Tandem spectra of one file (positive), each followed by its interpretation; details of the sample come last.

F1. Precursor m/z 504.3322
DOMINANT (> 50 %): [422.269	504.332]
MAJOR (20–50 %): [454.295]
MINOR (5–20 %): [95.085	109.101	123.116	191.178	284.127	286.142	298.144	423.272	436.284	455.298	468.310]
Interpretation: Likely formula C29H45NO6 ([M+H]+, ion C29H46NO6+). RT 12.8 min.
Peak assignments: 95.085 = C7H11+; 109.101 = C8H13+; 123.116 = C9H15+; 286.142 = C17H20NO3+; 422.269 = C27H36NO3+ (C2H10O3 lost); 436.284 = C28H38NO3+ (CH8O3 lost); 454.295 = C28H40NO4+ (CH6O2 lost); 468.310 = C29H42NO4+ (2 H2O lost); 504.332 = C29H46NO6+ (precursor)

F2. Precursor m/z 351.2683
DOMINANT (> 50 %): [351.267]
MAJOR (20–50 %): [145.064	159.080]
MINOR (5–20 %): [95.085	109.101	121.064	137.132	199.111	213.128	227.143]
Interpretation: The ion is C25H35O+. RT 12.8 min.
Peak assignments: 95.085 = C7H11+; 109.101 = C8H13+; 121.064 = C8H9O+; 137.132 = C10H17+; 145.064 = C10H9O+; 159.080 = C11H11O+ (C14H24 lost); 199.111 = C14H15O+ (C11H20 lost); 213.128 = C15H17O+ (C10H18 lost); 227.143 = C16H19O+ (C9H16 lost); 351.267 = C25H35O+ (precursor)

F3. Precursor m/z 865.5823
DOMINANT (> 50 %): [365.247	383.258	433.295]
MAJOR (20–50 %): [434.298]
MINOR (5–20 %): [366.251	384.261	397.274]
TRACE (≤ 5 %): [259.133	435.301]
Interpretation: The ion is C52H81O10+. RT 12.8 min.
Peak assignments: 259.133 = C16H19O3+; 365.247 = C25H33O2+; 383.258 = C25H35O3+; 397.274 = C26H37O3+; 433.295 = C26H41O5+

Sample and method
Sample origin: Hyrtios (sponge)
Preparation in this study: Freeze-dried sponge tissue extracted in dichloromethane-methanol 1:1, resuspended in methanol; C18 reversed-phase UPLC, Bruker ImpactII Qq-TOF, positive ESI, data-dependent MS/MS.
Sample: material: frozen sponge tissue; extract: dichloromethane-methanol (1:1); method: C18 reversed phase, positive ESI, Bruker ImpactII Qq-TOF; setting: Solomon Islands
Data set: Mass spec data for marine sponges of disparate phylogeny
